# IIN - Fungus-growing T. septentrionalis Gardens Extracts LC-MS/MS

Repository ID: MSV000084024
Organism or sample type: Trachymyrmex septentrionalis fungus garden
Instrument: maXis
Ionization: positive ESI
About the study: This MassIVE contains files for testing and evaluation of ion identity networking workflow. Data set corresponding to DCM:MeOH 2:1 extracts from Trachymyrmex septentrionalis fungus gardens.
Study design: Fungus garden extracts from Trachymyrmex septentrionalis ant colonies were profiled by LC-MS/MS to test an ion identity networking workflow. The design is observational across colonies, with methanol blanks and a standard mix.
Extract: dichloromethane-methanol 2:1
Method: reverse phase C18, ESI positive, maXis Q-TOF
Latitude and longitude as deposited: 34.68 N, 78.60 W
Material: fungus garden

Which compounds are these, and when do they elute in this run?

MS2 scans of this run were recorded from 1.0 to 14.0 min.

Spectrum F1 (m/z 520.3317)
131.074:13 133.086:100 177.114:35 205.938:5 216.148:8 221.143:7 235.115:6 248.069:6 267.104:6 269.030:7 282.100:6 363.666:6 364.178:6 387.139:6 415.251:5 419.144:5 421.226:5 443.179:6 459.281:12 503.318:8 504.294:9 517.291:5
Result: Ion formula C22H50NO12+; adduct and structure open. RT 3.1 min.
Annotated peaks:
  m/z 459.281 C20H43O11+
  m/z 415.251 C18H39O10+
  m/z 235.115 C10H19O6+
  m/z 133.086 C6H13O3+

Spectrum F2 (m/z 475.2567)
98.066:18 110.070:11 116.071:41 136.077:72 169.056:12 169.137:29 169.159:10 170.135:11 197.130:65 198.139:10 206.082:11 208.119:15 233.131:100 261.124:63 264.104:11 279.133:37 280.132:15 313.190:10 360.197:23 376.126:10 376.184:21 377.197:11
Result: Likely formula C24H34N4O6 ([M+H]+, ion C24H35N4O6+). RT 2.7 min.
Candidates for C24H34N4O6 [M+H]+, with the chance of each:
  CC(C)C(N)C(=O)N1CCCC1C(=O)NC(Cc1ccc(O)cc1)C(=O)N1CCCC1C(=O)O (in silico) 0.23
  not listed 0.77
Annotated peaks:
  m/z 376.184 C19H26N3O5+
  m/z 313.190 C19H25N2O2+
  m/z 280.132 C18H18NO2+
  m/z 279.133 C14H19N2O4+
  m/z 261.124 C14H17N2O3+
  m/z 233.131 C18H17+
  m/z 208.119 C8H18NO5+
  m/z 206.082 C11H12NO3+
  m/z 169.159 C11H21O+
  m/z 136.077 C8H10NO+
  m/z 116.071 C5H10NO2+
  m/z 110.070 C5H8N3+

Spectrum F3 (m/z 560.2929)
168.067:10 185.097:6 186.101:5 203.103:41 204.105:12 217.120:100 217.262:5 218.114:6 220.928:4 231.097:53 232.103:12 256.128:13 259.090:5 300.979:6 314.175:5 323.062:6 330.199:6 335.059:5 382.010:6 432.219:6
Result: Likely formula C24H41N5O10 ([M+H]+, ion C24H42N5O10+). Likely class: Polypeptides. RT 2.6 min.
Candidates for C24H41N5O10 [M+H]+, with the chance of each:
  CCC(C)C(NC(=O)C(CCC(=O)O)NC(=O)C(N)C(C)O)C(=O)N1CCCC1C(=O)NC(C(=O)O)C(C)O (in silico) 0.12
  CC(C)CC(NC(=O)C(CCC(=O)O)NC(=O)C(N)C(C)O)C(=O)N1CCCC1C(=O)NC(C(=O)O)C(C)O (in silico) 0.07
  not listed 0.81
Annotated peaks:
  m/z 432.219 C20H34NO9+
  m/z 256.128 C11H18N3O4+
  m/z 231.097 C9H15N2O5+
  m/z 218.114 C8H16N3O4+
  m/z 203.103 C8H15N2O4+
  m/z 186.101 C11H12N3+
  m/z 185.097 C13H13O+
  m/z 168.067 C8H10NO3+

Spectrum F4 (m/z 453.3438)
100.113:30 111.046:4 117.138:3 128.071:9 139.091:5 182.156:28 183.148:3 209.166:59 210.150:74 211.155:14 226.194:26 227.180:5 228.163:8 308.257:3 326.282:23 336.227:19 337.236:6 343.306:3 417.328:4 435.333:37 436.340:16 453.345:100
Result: Ion formula C24H45N4O4+; adduct and structure open. Likely class: Lactams. RT 3.2 min.
Annotated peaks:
  m/z 453.345 C24H45N4O4+ precursor
  m/z 435.333 C24H43N4O3+
  m/z 343.306 C18H39N4O2+
  m/z 336.227 C18H30N3O3+
  m/z 308.257 C19H34NO2+
  m/z 227.180 C17H23+
  m/z 210.150 C12H20NO2+
  m/z 209.166 C12H21N2O+
  m/z 183.148 C10H19N2O+
  m/z 128.071 C6H10NO2+
  m/z 117.138 C6H17N2+
  m/z 100.113 C6H14N+

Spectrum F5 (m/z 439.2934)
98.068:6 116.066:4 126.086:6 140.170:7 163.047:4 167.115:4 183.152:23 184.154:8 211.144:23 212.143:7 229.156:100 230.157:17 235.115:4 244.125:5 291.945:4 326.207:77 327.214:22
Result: Likely formula C22H38N4O5 ([M+H]+, ion C22H39N4O5+). Likely class: Polypeptides. RT 3.2 min.
Candidates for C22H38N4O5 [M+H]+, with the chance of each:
  CC(C)CC(N)C(=O)N1CCCC1C(=O)N1CCCC1C(=O)NC(CC(C)C)C(=O)O 0.09
  CCC(C)C(N)C(=O)N1CCCC1C(=O)N1CCCC1C(=O)NC(CC(C)C)C(=O)O (in silico) 0.07
  CCC(C)C(NC(=O)C1CCCN1C(=O)C1CCCN1C(=O)C(N)CC(C)C)C(=O)O (in silico) 0.04
  CCC(C)C(N)C(=O)N1CCCC1C(=O)N1CCCC1C(=O)NC(C(=O)O)C(C)CC (in silico) 0.04
  not listed 0.76
Annotated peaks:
  m/z 327.214 C18H31O5+
  m/z 326.207 C16H28N3O4+
  m/z 229.156 C11H21N2O3+
  m/z 212.143 C15H18N+
  m/z 211.144 C11H19N2O2+

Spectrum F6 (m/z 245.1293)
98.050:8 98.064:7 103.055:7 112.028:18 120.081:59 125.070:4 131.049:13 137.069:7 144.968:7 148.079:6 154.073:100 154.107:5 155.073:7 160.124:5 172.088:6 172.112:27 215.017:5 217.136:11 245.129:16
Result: Ion formula C14H17N2O2+; adduct and structure open. Likely class: Carboxylic acids and derivatives. RT 3.0 min.
Annotated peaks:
  m/z 245.129 C14H17N2O2+ precursor
  m/z 172.112 C12H14N+
  m/z 137.069 C7H9N2O+
  m/z 131.049 C9H7O+
  m/z 125.070 C6H9N2O+
  m/z 120.081 C8H10N+
  m/z 103.055 C8H7+

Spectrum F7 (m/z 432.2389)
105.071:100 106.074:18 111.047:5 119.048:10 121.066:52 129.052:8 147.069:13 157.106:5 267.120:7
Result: Likely formula C24H30O6 ([M+NH4]+, ion C24H34NO6+). RT 5.0 min.
Annotated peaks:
  m/z 267.120 C14H19O5+
  m/z 121.066 C8H9O+
  m/z 119.048 C8H7O+
  m/z 105.071 C8H9+
